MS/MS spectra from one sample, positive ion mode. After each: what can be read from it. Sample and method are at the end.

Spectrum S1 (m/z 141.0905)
81.035: I = 10, 85.064: I = 9 = C5H9O+ (loss of C3H4O), 95.048: I = 18 = C6H7O+ (loss of C2H6O), 97.040: I = 9, 97.064: I = 100 = C6H9O+ (loss of C2H4O)
98.036: I = 17, 109.024: I = 16, 123.080: I = 9 = C8H11O+ (loss of H2O), 131.039: I = 12, 141.091: I = 41 = C8H13O2+ (precursor)
Interpretation: Ion formula C8H13O2+; adduct and structure open. It comes off at 0.6 min.

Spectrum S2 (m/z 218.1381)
95.087: I = 5, 99.043: I = 11 = C5H7O2+, 125.059: I = 7 = C7H9O2+ (loss of C3H11NO2), 155.107: I = 18 = C9H15O2+ (loss of CH5NO2), 165.091: I = 7 = C10H13O2+ (loss of 2 H2O + NH3)
183.101: I = 100 = C10H15O3+ (loss of H2O + NH3), 184.106: I = 6, 185.116: I = 15, 201.112: I = 13 = C10H17O4+ (loss of NH3), 211.023: I = 5
Interpretation: Ion C10H20NO4+, likely [M+NH4]+ of C10H16O4; structure open. It comes off at 1.2 min.
Ranked candidates for C10H16O4 [M+NH4]+: 6,9-dioxo-decanoic acid, CC(=O)CCC(=O)CCCCC(=O)O, p=6%; 2-[1-(carboxymethyl)cyclohexyl]acetic acid, O=C(O)CC1(CC(=O)O)CCCCC1, p=4%; CC12CCC3(C)C(C)(OOC3(C)O1)O2, p=4%; something else, p=86%

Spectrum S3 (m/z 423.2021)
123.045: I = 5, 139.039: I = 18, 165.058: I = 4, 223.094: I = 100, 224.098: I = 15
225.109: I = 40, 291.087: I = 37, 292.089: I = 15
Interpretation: No annotation. It comes off at 1.4 min.

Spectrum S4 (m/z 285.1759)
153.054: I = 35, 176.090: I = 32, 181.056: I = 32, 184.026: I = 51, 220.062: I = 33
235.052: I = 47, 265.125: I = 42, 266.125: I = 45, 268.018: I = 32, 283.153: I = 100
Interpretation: No confident match or formula. It comes off at 1.7 min.

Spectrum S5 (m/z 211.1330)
95.050: I = 29 = C6H7O+, 99.044: I = 69 = C5H7O2+, 109.066: I = 20, 137.059: I = 15 = C8H9O2+ (loss of C4H10O), 151.114: I = 19
153.091: I = 46 = C9H13O2+ (loss of C3H6O), 169.122: I = 50 = C10H17O2+ (loss of C2H2O), 193.057: I = 15, 193.123: I = 42, 211.131: I = 100 = C12H19O3+ (precursor)
Interpretation: Ion formula C12H19O3+; adduct and structure open. It comes off at 2.1 min.
Ranked candidates for C12H18O3 [M+H]+: Salinilactone H, CCC(C)CCC(=O)C12CC1COC2=O, p=5%; 3-[(E)-oct-1-enyl]oxolane-2,5-dione, CCCCCCC=CC1CC(=O)OC1=O, p=4%; CC(=O)C=CC1C2(C)CC(O)CC1(C)O2, p=4%; something else, p=87%

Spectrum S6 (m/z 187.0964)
88.116: I = 7, 95.086: I = 24, 123.080: I = 100 = C8H11O+ (loss of CH2O2 + H2O), 141.091: I = 28 = C8H13O2+ (loss of CH2O2), 145.099: I = 9
151.075: I = 37 = C9H11O2+ (loss of 2 H2O), 153.080: I = 8, 169.086: I = 54 = C9H13O3+ (loss of H2O), 181.947: I = 7, 187.097: I = 74 = C9H15O4+ (precursor)
Interpretation: Ion C9H15O4+, likely [M+H]+ of C9H14O4; structure open. It comes off at 2.1 min.

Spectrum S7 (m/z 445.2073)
159.080: I = 4 = C11H11O+, 175.075: I = 5 = C11H11O2+, 187.112: I = 3 = C13H15O+, 189.090: I = 3 = C12H13O2+, 193.087: I = 8 = C11H13O3+
217.122: I = 7 = C14H17O2+, 247.132: I = 14 = C15H19O3+, 265.143: I = 100 = C15H21O4+, 266.147: I = 15
Interpretation: [M+H]+ of C21H32O10; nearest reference CC(C=CC1(O)C2(C)COC1(C)CC(OC1OC(CO)C(O)C(O)C1O)C2)=CC(=O)O, or a close isomer. Belongs to Lipids and lipid-like molecules / Prenol lipids. It comes off at 2.3 min.

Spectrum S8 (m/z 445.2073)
175.074: I = 4 = C11H11O2+, 187.113: I = 3, 189.092: I = 3, 193.086: I = 11 = C11H13O3+, 199.111: I = 4 = C14H15O+
217.123: I = 5 = C14H17O2+, 229.124: I = 3, 247.133: I = 18 = C15H19O3+, 265.143: I = 100 = C15H21O4+, 266.147: I = 15
Interpretation: [M+H]+ of C21H32O10; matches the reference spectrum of C1OC2(C)CC(OC3OC(CO)C(O)C(O)C3O)CC1(C)C2(O)C=CC(C)=CC(=O)O. Isomers are not excluded. Belongs to Lipids and lipid-like molecules / Prenol lipids. It comes off at 2.3 min.

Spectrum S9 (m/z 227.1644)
99.044: I = 13 = C5H7O2+, 109.101: I = 44 = C8H13+, 123.080: I = 17 = C8H11O+, 127.111: I = 62 = C8H15O+, 151.112: I = 42 = C10H15O+ (loss of C3H8O2)
169.121: I = 15 = C10H17O2+ (loss of C3H6O), 191.143: I = 33 = C13H19O+ (loss of 2 H2O), 209.153: I = 100 = C13H21O2+ (loss of H2O), 210.156: I = 14, 227.163: I = 36 = C13H23O3+ (precursor)
Interpretation: Ion formula C13H23O3+; adduct and structure open. It comes off at 2.7 min.

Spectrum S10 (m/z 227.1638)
109.101: I = 44 = C8H13+, 123.081: I = 19, 127.112: I = 100 = C8H15O+, 149.133: I = 14 = C11H17+ (loss of C2H6O3), 151.111: I = 36 = C10H15O+ (loss of C3H8O2)
167.142: I = 12, 169.122: I = 12 = C10H17O2+ (loss of C3H6O), 191.144: I = 24, 209.153: I = 98 = C13H21O2+ (loss of H2O), 227.165: I = 53 = C13H23O3+ (precursor)
Interpretation: Ion formula C13H23O3+; adduct and structure open. It comes off at 2.7 min.

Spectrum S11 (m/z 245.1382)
83.086: I = 3 = C6H11+, 97.101: I = 6 = C7H13+, 125.096: I = 22 = C8H13O+, 126.098: I = 3, 171.100: I = 13
189.112: I = 26 = C9H17O4+ (loss of C3H4O), 190.114: I = 3, 227.128: I = 18 = C12H19O4+ (loss of H2O), 228.135: I = 3, 245.139: I = 100 = C12H21O5+ (precursor)
Interpretation: Ion formula C12H21O5+; adduct and structure open. It comes off at 2.8 min.

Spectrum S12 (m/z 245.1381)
83.086: I = 3 = C6H11+, 97.101: I = 11 = C7H13+, 107.084: I = 3, 125.096: I = 17 = C8H13O+, 153.093: I = 3
171.101: I = 13 = C9H15O3+ (loss of C3H6O2), 189.112: I = 28 = C9H17O4+ (loss of C3H4O), 227.127: I = 21 = C12H19O4+ (loss of H2O), 228.131: I = 3, 245.139: I = 100 = C12H21O5+ (precursor)
Interpretation: Ion formula C12H21O5+; adduct and structure open. It comes off at 2.8 min.

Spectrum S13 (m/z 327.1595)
133.064: I = 26 = C9H9O+, 135.081: I = 17 = C9H11O+, 137.059: I = 100 = C8H9O2+, 151.073: I = 21, 163.076: I = 37 = C10H11O2+
189.092: I = 10, 295.132: I = 33 = C19H19O3+ (loss of CH4O), 325.162: I = 26, 325.197: I = 39, 327.161: I = 41 = C20H23O4+ (precursor)
Interpretation: Ion formula C20H23O4+; adduct and structure open. It comes off at 2.8 min.
Ranked candidates for C20H26O6 [M+H-2H2O]+: Secoisolariciresinol, COc1cc(CC(CO)C(CO)Cc2ccc(O)c(OC)c2)ccc1O, p=25%; something else, p=75%

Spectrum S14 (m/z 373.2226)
107.084: I = 11, 133.102: I = 99 = C10H13+, 135.079: I = 17 = C9H11O+, 137.095: I = 100 = C9H13O+, 149.132: I = 24 = C11H17+
165.127: I = 11 = C11H17O+, 191.145: I = 63, 192.145: I = 27, 209.153: I = 90 = C13H21O2+, 211.169: I = 24 = C13H23O2+
Interpretation: Ion C19H33O7+, likely [M+H]+ of C19H32O7; structure open. It comes off at 2.8 min.

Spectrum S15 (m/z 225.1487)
99.038: I = 12, 123.082: I = 14, 125.097: I = 21, 137.097: I = 24, 139.111: I = 14 = C9H15O+ (loss of C4H6O2)
149.095: I = 27 = C10H13O+ (loss of C3H8O2), 151.073: I = 12, 165.126: I = 14, 207.138: I = 100 = C13H19O2+ (loss of H2O), 225.146: I = 49 = C13H21O3+ (precursor)
Interpretation: Ion formula C13H21O3+; adduct and structure open. It comes off at 2.9 min.
Ranked candidates for C13H20O3 [M+H]+: Annuionone A, CC(=O)CCC1C2(C)COC1(C)CC(=O)C2, p=15%; 2-acetyl-3,3-dimethyl-2-(3-oxobutyl)cyclopentan-1-one, CC(=O)CCC1(C(C)=O)C(=O)CCC1(C)C, p=9%; CC(=O)CC1OC2CCC(=O)C1(C)C2(C)C, p=7%; something else, p=69%

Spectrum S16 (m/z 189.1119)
83.085: I = 12 = C6H11+, 97.101: I = 28 = C7H13+ (loss of C2H4O4), 107.087: I = 4, 125.095: I = 56 = C8H13O+ (loss of CH2O2 + H2O), 135.081: I = 4 = C9H11O+ (loss of 3 H2O)
143.107: I = 18 = C8H15O2+ (loss of CH2O2), 147.043: I = 6, 153.087: I = 5, 171.101: I = 64 = C9H15O3+ (loss of H2O), 189.112: I = 100 = C9H17O4+ (precursor)
Interpretation: [M+H]+, C9H16O4, O=C(O)CCCCCCCC(=O)O, Azelaic acid [level 2] Lipid shorthand: FA 9:1;O2. (Fatty Acyls). It comes off at 2.9 min.

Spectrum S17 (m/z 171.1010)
81.070: I = 12 = C6H9+ (loss of C3H6O3), 83.086: I = 67 = C6H11+ (loss of C3H4O3), 93.068: I = 6, 97.101: I = 81 = C7H13+ (loss of C2H2O3), 107.085: I = 15 = C8H11+ (loss of CH2O2 + H2O)
125.096: I = 100 = C8H13O+ (loss of CH2O2), 126.101: I = 5, 135.082: I = 7, 143.106: I = 9 = C8H15O2+ (loss of CO), 171.100: I = 16 = C9H15O3+ (precursor)
Interpretation: Ion formula C9H15O3+; adduct and structure open. It comes off at 2.9 min.

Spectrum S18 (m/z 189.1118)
83.085: I = 9 = C6H11+, 97.100: I = 22 = C7H13+ (loss of C2H4O4), 107.084: I = 5 = C8H11+ (loss of CH6O4), 125.096: I = 39 = C8H13O+ (loss of CH2O2 + H2O), 143.106: I = 5 = C8H15O2+ (loss of CH2O2)
153.089: I = 6, 171.102: I = 80 = C9H15O3+ (loss of H2O), 172.099: I = 4, 175.038: I = 7, 189.112: I = 100 = C9H17O4+ (precursor)
Interpretation: C9H16O4, seen as [M+H]+. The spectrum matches Azelaic acid, O=C(O)CCCCCCCC(=O)O (MSI level 2). Class: Lipids and lipid-like molecules / Fatty Acyls. It comes off at 2.9 min.

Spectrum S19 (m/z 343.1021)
109.029: I = 10, 137.060: I = 10 = C8H9O2+, 140.046: I = 13 = C7H8O3+•, 181.049: I = 100 = C9H9O4+, 182.052: I = 14
183.105: I = 10, 307.156: I = 9, 325.092: I = 42 = C15H17O8+ (loss of H2O), 326.094: I = 8, 341.189: I = 11
Interpretation: Ion formula C15H19O9+; adduct and structure open. It comes off at 3.1 min.

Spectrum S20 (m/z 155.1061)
85.029: I = 10 = C4H5O2+ (loss of C5H10), 93.070: I = 8 = C7H9+ (loss of C2H6O2), 95.086: I = 43 = C7H11+ (loss of C2H4O2), 99.049: I = 4, 109.100: I = 33 = C8H13+ (loss of CH2O2)
119.086: I = 3 = C9H11+ (loss of 2 H2O), 127.112: I = 10 = C8H15O+ (loss of CO), 137.096: I = 25 = C9H13O+ (loss of H2O), 140.060: I = 16, 155.107: I = 100 = C9H15O2+ (precursor)
Interpretation: Ion C9H15O2+, likely [M+H]+ of C9H14O2; structure open. Class: Lactones. It comes off at 3.4 min.
Ranked candidates for C9H14O2 [M+H]+: Octahydrocoumarin, trans-(-)-, O=C1CCC2CCCCC2O1, p=33%; 5-pent-1-enyloxolan-2-one, CCCC=CC1CCC(=O)O1, p=18%; 5-(3-methylbut-1-enyl)oxolan-2-one, CC(C)C=CC1CCC(=O)O1, p=5%; 5-(2,2-dimethylcyclopropyl)oxolan-2-one, CC1(C)CC1C1CCC(=O)O1, p=3%; something else, p=41%
